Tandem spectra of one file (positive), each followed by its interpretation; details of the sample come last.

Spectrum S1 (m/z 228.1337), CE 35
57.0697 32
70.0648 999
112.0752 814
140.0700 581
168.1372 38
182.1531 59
Likely formula C10H17N3O3 ([M+H]+, ion C10H18N3O3+). Retention time: 3.3 min.
Structure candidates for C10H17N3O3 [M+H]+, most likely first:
  CC(=O)N1CCCC1C(=O)NC(C)C(N)=O (in silico) (16%)
  not listed (84%)
Peak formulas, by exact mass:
  m/z 140.0700 C7H10NO2+ (C3H8N2O lost)
  m/z 112.0752 C6H10NO+
  m/z 70.0648 C4H8N+

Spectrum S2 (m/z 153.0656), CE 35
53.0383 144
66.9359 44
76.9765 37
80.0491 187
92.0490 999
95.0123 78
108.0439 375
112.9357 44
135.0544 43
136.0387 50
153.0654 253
C7H8N2O2, [M+H]+: C(=N)(O)c1cn(C)ccc1=O or an isomer (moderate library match). Retention time: 3.3 min.
Peak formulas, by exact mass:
  m/z 153.0654 C7H9N2O2+ precursor
  m/z 136.0387 C7H6NO2+ (NH3 lost)
  m/z 108.0439 C6H6NO+ (CH3NO lost)
  m/z 95.0123 C5H3O2+ (C2H6N2 lost)
  m/z 92.0490 C6H6N+ (CH3NO2 lost)
  m/z 80.0491 C5H6N+ (C2H3NO2 lost)
  m/z 53.0383 C4H5+

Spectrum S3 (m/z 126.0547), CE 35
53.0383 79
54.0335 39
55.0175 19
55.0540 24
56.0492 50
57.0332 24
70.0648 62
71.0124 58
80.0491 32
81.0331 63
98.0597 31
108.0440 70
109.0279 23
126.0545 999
The ion is C6H8NO2+. Retention time: 3.2 min.
Peak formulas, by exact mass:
  m/z 126.0545 C6H8NO2+ precursor
  m/z 109.0279 C6H5O2+ (NH3 lost)
  m/z 108.0440 C6H6NO+ (H2O lost)
  m/z 98.0597 C5H8NO+ (CO lost)
  m/z 81.0331 C5H5O+ (CH3NO lost)
  m/z 80.0491 C5H6N+ (CH2O2 lost)
  m/z 71.0124 C3H3O2+ (C3H5N lost)
  m/z 70.0648 C4H8N+ (C2O2 lost)
  m/z 57.0332 C3H5O+ (C3H3NO lost)
  m/z 56.0492 C3H6N+ (C3H2O2 lost)
  m/z 55.0540 C4H7+ (C2HNO2 lost)
  m/z 55.0175 C3H3O+ (C3H5NO lost)
  m/z 54.0335 C3H4N+ (C3H4O2 lost)
  m/z 53.0383 C4H5+ (C2H3NO2 lost)

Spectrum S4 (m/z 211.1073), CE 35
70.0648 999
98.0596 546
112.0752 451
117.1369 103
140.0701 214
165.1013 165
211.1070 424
The ion is C10H15N2O3+. Retention time: 3.2 min.
Structure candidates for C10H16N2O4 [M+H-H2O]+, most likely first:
  CC(=O)N1CCCC1C(=O)NC(C)C(=O)O (in silico) (15%)
  not listed (85%)
Peak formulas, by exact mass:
  m/z 211.1070 C10H15N2O3+ precursor
  m/z 165.1013 C9H13N2O+ (CH2O2 lost)
  m/z 140.0701 C7H10NO2+ (C3H5NO lost)
  m/z 112.0752 C6H10NO+ (C4H5NO2 lost)
  m/z 98.0596 C5H8NO+
  m/z 70.0648 C4H8N+

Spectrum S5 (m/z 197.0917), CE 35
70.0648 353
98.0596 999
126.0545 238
The ion is C9H13N2O3+. Retention time: 3.3 min.
Structure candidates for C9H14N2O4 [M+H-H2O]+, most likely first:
  2-[[2-(2-oxopyrrolidin-1-yl)acetyl]amino]propanoic acid, CC(NC(=O)CN1CCCC1=O)C(=O)O (23%)
  not listed (77%)
Peak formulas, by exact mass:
  m/z 126.0545 C6H8NO2+ (C3H5NO lost)
  m/z 98.0596 C5H8NO+ (C4H5NO2 lost)
  m/z 70.0648 C4H8N+

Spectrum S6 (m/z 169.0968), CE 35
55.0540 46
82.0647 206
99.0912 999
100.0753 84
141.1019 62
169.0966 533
The ion is C8H13N2O2+. Retention time: 3.2 min.
Peak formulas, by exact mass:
  m/z 169.0966 C8H13N2O2+ precursor
  m/z 141.1019 C7H13N2O+ (CO lost)
  m/z 100.0753 C5H10NO+ (C3H3NO lost)
  m/z 99.0912 C5H11N2+ (C3H2O2 lost)
  m/z 82.0647 C5H8N+ (C3H5NO2 lost)
  m/z 55.0540 C4H7+

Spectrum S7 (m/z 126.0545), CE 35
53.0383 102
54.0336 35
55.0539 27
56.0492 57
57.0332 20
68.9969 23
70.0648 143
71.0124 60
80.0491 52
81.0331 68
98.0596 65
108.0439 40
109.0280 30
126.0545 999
The ion is C6H8NO2+. Retention time: 3.3 min.
Peak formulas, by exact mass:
  m/z 126.0545 C6H8NO2+ precursor
  m/z 109.0280 C6H5O2+ (NH3 lost)
  m/z 108.0439 C6H6NO+ (H2O lost)
  m/z 98.0596 C5H8NO+ (CO lost)
  m/z 81.0331 C5H5O+ (CH3NO lost)
  m/z 80.0491 C5H6N+ (CH2O2 lost)
  m/z 71.0124 C3H3O2+ (C3H5N lost)
  m/z 70.0648 C4H8N+ (C2O2 lost)
  m/z 68.9969 C3HO2+ (C3H7N lost)
  m/z 57.0332 C3H5O+ (C3H3NO lost)
  m/z 56.0492 C3H6N+ (C3H2O2 lost)
  m/z 55.0539 C4H7+ (C2HNO2 lost)
  m/z 54.0336 C3H4N+ (C3H4O2 lost)
  m/z 53.0383 C4H5+ (C2H3NO2 lost)

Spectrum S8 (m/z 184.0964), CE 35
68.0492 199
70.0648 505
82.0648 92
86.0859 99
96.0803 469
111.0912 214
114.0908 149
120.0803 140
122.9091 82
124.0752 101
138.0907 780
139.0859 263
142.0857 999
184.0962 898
Likely formula C9H13NO3 ([M+H]+, ion C9H14NO3+). Retention time: 3.4 min.
Peak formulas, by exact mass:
  m/z 184.0962 C9H14NO3+ precursor
  m/z 142.0857 C7H12NO2+ (C2H2O lost)
  m/z 138.0907 C8H12NO+ (CH2O2 lost)
  m/z 124.0752 C7H10NO+ (C2H4O2 lost)
  m/z 120.0803 C8H10N+ (CH2O2 + H2O lost)
  m/z 114.0908 C6H12NO+ (C3H2O2 lost)
  m/z 96.0803 C6H10N+ (C3H4O3 lost)
  m/z 82.0648 C5H8N+
  m/z 70.0648 C4H8N+
  m/z 68.0492 C4H6N+

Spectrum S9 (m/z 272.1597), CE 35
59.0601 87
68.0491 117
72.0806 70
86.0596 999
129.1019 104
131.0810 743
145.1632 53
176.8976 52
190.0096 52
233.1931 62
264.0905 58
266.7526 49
Likely formula C12H21N3O4 ([M+H]+, ion C12H22N3O4+). Retention time: 3.4 min.
Peak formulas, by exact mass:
  m/z 131.0810 C5H11N2O2+
  m/z 129.1019 C6H13N2O+
  m/z 86.0596 C4H8NO+
  m/z 72.0806 C4H10N+
  m/z 68.0491 C4H6N+
  m/z 59.0601 C2H7N2+

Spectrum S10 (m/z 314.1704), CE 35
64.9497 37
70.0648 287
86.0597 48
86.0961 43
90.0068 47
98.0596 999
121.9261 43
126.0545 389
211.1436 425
Likely formula C14H23N3O5 ([M+H]+, ion C14H24N3O5+). Retention time: 3.2 min.
Structure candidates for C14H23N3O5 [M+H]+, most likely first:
  CC(C)CC(NC(=O)C1CCCN1C=O)C(=O)NCC(=O)O (in silico) (8%)
  CCC(C)C(NC(=O)C1CCCN1C=O)C(=O)NCC(=O)O (in silico) (8%)
  not listed (84%)
Peak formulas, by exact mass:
  m/z 211.1436 C11H19N2O2+
  m/z 126.0545 C6H8NO2+
  m/z 98.0596 C5H8NO+
  m/z 86.0961 C5H12N+
  m/z 86.0597 C4H8NO+
  m/z 70.0648 C4H8N+

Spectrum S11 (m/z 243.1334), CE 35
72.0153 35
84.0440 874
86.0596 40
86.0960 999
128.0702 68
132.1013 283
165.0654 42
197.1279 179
The ion is C11H19N2O4+. Retention time: 3.2 min.
Peak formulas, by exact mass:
  m/z 197.1279 C10H17N2O2+ (CH2O2 lost)
  m/z 165.0654 C8H9N2O2+ (C3H10O2 lost)
  m/z 132.1013 C6H14NO2+
  m/z 128.0702 C6H10NO2+
  m/z 86.0960 C5H12N+
  m/z 84.0440 C4H6NO+

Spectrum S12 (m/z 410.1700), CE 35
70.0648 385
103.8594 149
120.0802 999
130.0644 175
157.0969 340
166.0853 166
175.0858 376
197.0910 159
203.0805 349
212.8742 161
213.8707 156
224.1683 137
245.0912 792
Likely formula C22H23N3O5 ([M+H]+, ion C22H24N3O5+). Retention time: 3.3 min.
Structure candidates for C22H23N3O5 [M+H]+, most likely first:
  O=C(CC1NC(=O)C(Cc2ccccc2)NC1=O)NC(Cc1ccccc1)C(=O)O (in silico) (17%)
  not listed (83%)
Peak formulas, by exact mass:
  m/z 245.0912 C13H13N2O3+
  m/z 203.0805 C11H11N2O2+
  m/z 197.0910 C9H13N2O3+
  m/z 175.0858 C10H11N2O+
  m/z 166.0853 C9H12NO2+
  m/z 157.0969 C7H13N2O2+
  m/z 130.0644 C9H8N+
  m/z 120.0802 C8H10N+
  m/z 70.0648 C4H8N+

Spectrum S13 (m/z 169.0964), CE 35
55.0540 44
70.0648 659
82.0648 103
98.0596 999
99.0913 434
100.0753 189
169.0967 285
The ion is C8H13N2O2+. Retention time: 3.2 min.
Peak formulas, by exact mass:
  m/z 169.0967 C8H13N2O2+ precursor
  m/z 100.0753 C5H10NO+ (C3H3NO lost)
  m/z 99.0913 C5H11N2+ (C3H2O2 lost)
  m/z 98.0596 C5H8NO+ (C3H5NO lost)
  m/z 82.0648 C5H8N+ (C3H5NO2 lost)
  m/z 70.0648 C4H8N+ (C4H5NO2 lost)
  m/z 55.0540 C4H7+

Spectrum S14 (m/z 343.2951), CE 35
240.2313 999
[M]+, C19H39N2O3, CCCCCCCCCCCC(=O)NCCC[N+](C)(C)CC(=O)O, Lauramidopropyl betaine [level 2] Chain isomers are possible. Retention time: 3.3 min.
Peak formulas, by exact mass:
  m/z 240.2313 C15H30NO+

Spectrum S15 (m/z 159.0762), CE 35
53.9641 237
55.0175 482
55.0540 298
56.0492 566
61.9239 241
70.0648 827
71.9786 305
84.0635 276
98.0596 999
The ion is C6H11N2O3+. Retention time: 3.2 min.
Structure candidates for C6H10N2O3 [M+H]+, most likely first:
  (5-oxopyrrolidin-2-yl)methylcarbamic acid, O=C(O)NCC1CCC(=O)N1 (8%)
  3-(2-oxo-1,3-oxazolidin-5-yl)propanamide, NC(=O)CCC1CNC(=O)O1 (5%)
  (6-oxopiperidin-3-yl)carbamic acid, O=C(O)NC1CCC(=O)NC1 (3%)
  not listed (84%)
Peak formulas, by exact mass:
  m/z 98.0596 C5H8NO+ (CH3NO2 lost)
  m/z 70.0648 C4H8N+ (C2H3NO3 lost)
  m/z 56.0492 C3H6N+
  m/z 55.0540 C4H7+
  m/z 55.0175 C3H3O+

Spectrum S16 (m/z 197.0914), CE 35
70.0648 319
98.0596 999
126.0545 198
The ion is C9H13N2O3+. Retention time: 3.2 min.
Structure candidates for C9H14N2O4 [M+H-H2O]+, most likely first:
  2-[[2-(2-oxopyrrolidin-1-yl)acetyl]amino]propanoic acid, CC(NC(=O)CN1CCCC1=O)C(=O)O (23%)
  not listed (77%)
Peak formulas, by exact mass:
  m/z 126.0545 C6H8NO2+ (C3H5NO lost)
  m/z 98.0596 C5H8NO+ (C4H5NO2 lost)
  m/z 70.0648 C4H8N+

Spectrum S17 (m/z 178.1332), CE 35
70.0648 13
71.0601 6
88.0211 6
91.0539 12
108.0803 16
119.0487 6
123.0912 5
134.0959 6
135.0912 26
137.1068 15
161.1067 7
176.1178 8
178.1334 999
The ion is C10H16N3+. Retention time: 3.2 min.
Peak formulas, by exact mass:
  m/z 178.1334 C10H16N3+ precursor
  m/z 161.1067 C10H13N2+ (NH3 lost)
  m/z 137.1068 C8H13N2+ (C2H3N lost)
  m/z 135.0912 C8H11N2+ (C2H5N lost)
  m/z 134.0959 C9H12N+ (CH4N2 lost)
  m/z 123.0912 C7H11N2+ (C3H5N lost)
  m/z 108.0803 C7H10N+ (C3H6N2 lost)
  m/z 91.0539 C7H7+ (C3H9N3 lost)
  m/z 71.0601 C3H7N2+
  m/z 70.0648 C4H8N+

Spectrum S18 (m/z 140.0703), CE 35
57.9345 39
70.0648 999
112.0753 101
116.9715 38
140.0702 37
The ion is C7H10NO2+. Possibly formed in the source. Retention time: 3.3 min.
Peak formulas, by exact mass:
  m/z 140.0702 C7H10NO2+ precursor
  m/z 112.0753 C6H10NO+ (CO lost)
  m/z 70.0648 C4H8N+ (C3H2O2 lost)

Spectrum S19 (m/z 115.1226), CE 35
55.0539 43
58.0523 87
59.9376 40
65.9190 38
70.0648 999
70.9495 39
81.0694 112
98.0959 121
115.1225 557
The ion is C6H15N2+. Retention time: 3.3 min.
Structure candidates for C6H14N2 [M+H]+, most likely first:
  2-Piperidinemethanamine, NCC1CCCCN1 (13%)
  N,N-dimethylpyrrolidin-3-amine, CN(C)C1CCNC1 (7%)
  1-N'-ethylbut-1-ene-1,1-diamine, CCC=C(N)NCC (5%)
  4-methylpent-2-ene-1,3-diamine, CC(C)C(N)=CCN (3%)
  not listed (72%)
Peak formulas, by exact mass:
  m/z 115.1225 C6H15N2+ precursor
  m/z 98.0959 C6H12N+ (NH3 lost)
  m/z 70.0648 C4H8N+ (C2H7N lost)
  m/z 55.0539 C4H7+ (C2H8N2 lost)

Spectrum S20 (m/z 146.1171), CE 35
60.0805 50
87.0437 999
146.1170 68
The ion is C7H16NO2+. Retention time: 3.4 min.
Peak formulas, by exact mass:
  m/z 146.1170 C7H16NO2+ precursor
  m/z 87.0437 C4H7O2+ (C3H9N lost)
  m/z 60.0805 C3H10N+ (C4H6O2 lost)

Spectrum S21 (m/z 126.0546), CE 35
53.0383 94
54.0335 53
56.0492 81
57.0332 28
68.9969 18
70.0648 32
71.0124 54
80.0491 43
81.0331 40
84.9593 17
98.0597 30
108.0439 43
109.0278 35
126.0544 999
The ion is C6H8NO2+. Retention time: 3.4 min.
Peak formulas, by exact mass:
  m/z 126.0544 C6H8NO2+ precursor
  m/z 109.0278 C6H5O2+ (NH3 lost)
  m/z 108.0439 C6H6NO+ (H2O lost)
  m/z 98.0597 C5H8NO+ (CO lost)
  m/z 81.0331 C5H5O+ (CH3NO lost)
  m/z 80.0491 C5H6N+ (CH2O2 lost)
  m/z 71.0124 C3H3O2+ (C3H5N lost)
  m/z 70.0648 C4H8N+ (C2O2 lost)
  m/z 68.9969 C3HO2+ (C3H7N lost)
  m/z 57.0332 C3H5O+ (C3H3NO lost)
  m/z 56.0492 C3H6N+ (C3H2O2 lost)
  m/z 54.0335 C3H4N+ (C3H4O2 lost)
  m/z 53.0383 C4H5+ (C2H3NO2 lost)

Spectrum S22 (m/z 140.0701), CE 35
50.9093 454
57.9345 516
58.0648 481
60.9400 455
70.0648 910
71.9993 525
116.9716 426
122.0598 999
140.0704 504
The ion is C7H10NO2+. Retention time: 3.4 min.
Peak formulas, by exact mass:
  m/z 140.0704 C7H10NO2+ precursor
  m/z 122.0598 C7H8NO+ (H2O lost)
  m/z 70.0648 C4H8N+ (C3H2O2 lost)
  m/z 58.0648 C3H8N+ (C4H2O2 lost)

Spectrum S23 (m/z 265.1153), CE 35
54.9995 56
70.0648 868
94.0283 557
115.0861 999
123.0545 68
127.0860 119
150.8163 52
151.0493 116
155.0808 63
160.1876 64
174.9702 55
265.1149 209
The ion is C11H18N2NaO4+. Another ion of the same compound would help confirm this. Retention time: 3.2 min.
Peak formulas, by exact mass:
  m/z 265.1149 C11H18N2NaO4+ precursor
  m/z 155.0808 C7H11N2O2+
  m/z 151.0493 C7H7N2O2+
  m/z 127.0860 C6H11N2O+
  m/z 123.0545 C6H7N2O+
  m/z 115.0861 C5H11N2O+
  m/z 94.0283 C5H4NO+
  m/z 70.0648 C4H8N+

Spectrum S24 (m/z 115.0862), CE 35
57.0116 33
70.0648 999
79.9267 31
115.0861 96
The ion is C5H11N2O+. Possibly formed in the source. Retention time: 3.4 min.
Peak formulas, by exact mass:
  m/z 115.0861 C5H11N2O+ precursor
  m/z 70.0648 C4H8N+ (CH3NO lost)

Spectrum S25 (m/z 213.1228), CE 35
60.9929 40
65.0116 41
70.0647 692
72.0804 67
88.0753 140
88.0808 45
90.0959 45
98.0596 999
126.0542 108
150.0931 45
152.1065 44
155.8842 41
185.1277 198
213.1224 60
Likely formula C10H16N2O3 ([M+H]+, ion C10H17N2O3+). Retention time: 3.4 min.
Structure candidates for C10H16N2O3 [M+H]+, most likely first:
  2-(morpholine-4-carbonyl)pyrrolidine-1-carbaldehyde, O=CN1CCCC1C(=O)N1CCOCC1 (31%)
  not listed (69%)
Peak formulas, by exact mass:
  m/z 213.1224 C10H17N2O3+ precursor
  m/z 185.1277 C9H17N2O2+ (CO lost)
  m/z 152.1065 C9H14NO+ (CH3NO2 lost)
  m/z 126.0542 C6H8NO2+ (C4H9NO lost)
  m/z 98.0596 C5H8NO+
  m/z 88.0753 C4H10NO+
  m/z 72.0804 C4H10N+
  m/z 70.0647 C4H8N+

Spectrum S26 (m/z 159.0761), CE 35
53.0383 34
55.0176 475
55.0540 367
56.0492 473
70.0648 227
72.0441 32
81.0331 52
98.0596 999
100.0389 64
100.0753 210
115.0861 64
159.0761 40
The ion is C6H11N2O3+. Retention time: 3.2 min.
Peak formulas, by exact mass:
  m/z 159.0761 C6H11N2O3+ precursor
  m/z 115.0861 C5H11N2O+ (CO2 lost)
  m/z 100.0753 C5H10NO+ (CHNO2 lost)
  m/z 100.0389 C4H6NO2+ (C2H5NO lost)
  m/z 98.0596 C5H8NO+ (CH3NO2 lost)
  m/z 81.0331 C5H5O+ (CH6N2O2 lost)
  m/z 70.0648 C4H8N+ (C2H3NO3 lost)
  m/z 56.0492 C3H6N+
  m/z 55.0540 C4H7+
  m/z 55.0176 C3H3O+

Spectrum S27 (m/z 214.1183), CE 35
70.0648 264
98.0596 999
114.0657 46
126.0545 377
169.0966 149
Likely formula C9H15N3O3 ([M+H]+, ion C9H16N3O3+). Retention time: 3.3 min.
Structure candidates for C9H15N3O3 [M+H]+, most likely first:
  CC(NC(=O)C1CCCN1C=O)C(N)=O (in silico) (13%)
  2-[[2-(2-oxopyrrolidin-1-yl)acetyl]amino]propanamide, CC(NC(=O)CN1CCCC1=O)C(N)=O (8%)
  not listed (79%)
Peak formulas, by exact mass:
  m/z 169.0966 C8H13N2O2+ (CH3NO lost)
  m/z 126.0545 C6H8NO2+ (C3H8N2O lost)
  m/z 114.0657 C4H8N3O+
  m/z 98.0596 C5H8NO+
  m/z 70.0648 C4H8N+

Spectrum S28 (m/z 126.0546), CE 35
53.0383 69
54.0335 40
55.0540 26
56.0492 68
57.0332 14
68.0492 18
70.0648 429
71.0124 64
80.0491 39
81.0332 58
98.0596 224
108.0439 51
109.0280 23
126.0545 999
The ion is C6H8NO2+. Retention time: 3.3 min.
Peak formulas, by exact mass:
  m/z 126.0545 C6H8NO2+ precursor
  m/z 109.0280 C6H5O2+ (NH3 lost)
  m/z 108.0439 C6H6NO+ (H2O lost)
  m/z 98.0596 C5H8NO+ (CO lost)
  m/z 81.0332 C5H5O+ (CH3NO lost)
  m/z 80.0491 C5H6N+ (CH2O2 lost)
  m/z 71.0124 C3H3O2+ (C3H5N lost)
  m/z 70.0648 C4H8N+ (C2O2 lost)
  m/z 68.0492 C4H6N+ (C2H2O2 lost)
  m/z 56.0492 C3H6N+ (C3H2O2 lost)
  m/z 55.0540 C4H7+ (C2HNO2 lost)
  m/z 54.0335 C3H4N+ (C3H4O2 lost)
  m/z 53.0383 C4H5+ (C2H3NO2 lost)

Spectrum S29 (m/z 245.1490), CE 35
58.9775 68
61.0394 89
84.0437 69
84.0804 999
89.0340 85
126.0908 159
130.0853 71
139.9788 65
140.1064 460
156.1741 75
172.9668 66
Likely formula C11H20N2O4 ([M+H]+, ion C11H21N2O4+). Retention time: 3.4 min.
Structure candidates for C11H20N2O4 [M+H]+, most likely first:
  2-acetamido-6-(propanoylamino)hexanoic acid, CCC(=O)NCCCCC(NC(C)=O)C(=O)O (in silico) (22%)
  not listed (78%)
Peak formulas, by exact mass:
  m/z 140.1064 C8H14NO+
  m/z 130.0853 C6H12NO2+
  m/z 126.0908 C7H12NO+
  m/z 89.0340 C2H5N2O2+
  m/z 84.0804 C5H10N+
  m/z 84.0437 C4H6NO+

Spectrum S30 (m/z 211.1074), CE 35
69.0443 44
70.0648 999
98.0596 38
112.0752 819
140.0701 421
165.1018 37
The ion is C10H15N2O3+. Retention time: 3.3 min.
Structure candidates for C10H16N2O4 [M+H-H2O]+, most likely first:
  CC(=O)N1CCCC1C(=O)NC(C)C(=O)O (in silico) (15%)
  not listed (85%)
Peak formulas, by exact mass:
  m/z 140.0701 C7H10NO2+ (C3H5NO lost)
  m/z 112.0752 C6H10NO+ (C4H5NO2 lost)
  m/z 70.0648 C4H8N+
  m/z 69.0443 C3H5N2+

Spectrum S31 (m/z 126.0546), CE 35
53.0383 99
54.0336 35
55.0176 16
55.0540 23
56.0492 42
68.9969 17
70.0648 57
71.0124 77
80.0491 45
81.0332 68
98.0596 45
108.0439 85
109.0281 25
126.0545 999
The ion is C6H8NO2+. Possibly formed in the source. Retention time: 3.2 min.
Peak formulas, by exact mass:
  m/z 126.0545 C6H8NO2+ precursor
  m/z 109.0281 C6H5O2+ (NH3 lost)
  m/z 108.0439 C6H6NO+ (H2O lost)
  m/z 98.0596 C5H8NO+ (CO lost)
  m/z 81.0332 C5H5O+ (CH3NO lost)
  m/z 80.0491 C5H6N+ (CH2O2 lost)
  m/z 71.0124 C3H3O2+ (C3H5N lost)
  m/z 70.0648 C4H8N+ (C2O2 lost)
  m/z 68.9969 C3HO2+ (C3H7N lost)
  m/z 56.0492 C3H6N+ (C3H2O2 lost)
  m/z 55.0540 C4H7+ (C2HNO2 lost)
  m/z 55.0176 C3H3O+ (C3H5NO lost)
  m/z 54.0336 C3H4N+ (C3H4O2 lost)
  m/z 53.0383 C4H5+ (C2H3NO2 lost)

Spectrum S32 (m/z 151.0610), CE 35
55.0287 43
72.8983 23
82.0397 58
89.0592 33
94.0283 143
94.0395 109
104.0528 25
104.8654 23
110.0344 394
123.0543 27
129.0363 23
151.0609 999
The ion is C6H7N4O+. Retention time: 3.4 min.
Peak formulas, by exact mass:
  m/z 151.0609 C6H7N4O+ precursor
  m/z 110.0344 C4H4N3O+ (C2H3N lost)
  m/z 94.0395 C4H4N3+ (C2H3NO lost)
  m/z 94.0283 C5H4NO+ (CH3N3 lost)
  m/z 82.0397 C3H4N3+ (C3H3NO lost)
  m/z 55.0287 C2H3N2+ (C4H4N2O lost)

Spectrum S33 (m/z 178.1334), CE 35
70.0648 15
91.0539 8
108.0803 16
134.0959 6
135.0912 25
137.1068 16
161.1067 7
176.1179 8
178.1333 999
The ion is C10H16N3+. Retention time: 3.3 min.
Peak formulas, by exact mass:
  m/z 178.1333 C10H16N3+ precursor
  m/z 161.1067 C10H13N2+ (NH3 lost)
  m/z 137.1068 C8H13N2+ (C2H3N lost)
  m/z 135.0912 C8H11N2+ (C2H5N lost)
  m/z 134.0959 C9H12N+ (CH4N2 lost)
  m/z 108.0803 C7H10N+ (C3H6N2 lost)
  m/z 91.0539 C7H7+ (C3H9N3 lost)
  m/z 70.0648 C4H8N+

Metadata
Source: Homo sapiens
Mass spectrometer: Obitrap ID-X Tribrid
Clinical group: deceased body donor
Time: 2-10 days (fresh, pre-placement)
Method: HILIC, positive ESI, metabolomics
Decomposition stage: Fresh
Material: tibial bone
Project: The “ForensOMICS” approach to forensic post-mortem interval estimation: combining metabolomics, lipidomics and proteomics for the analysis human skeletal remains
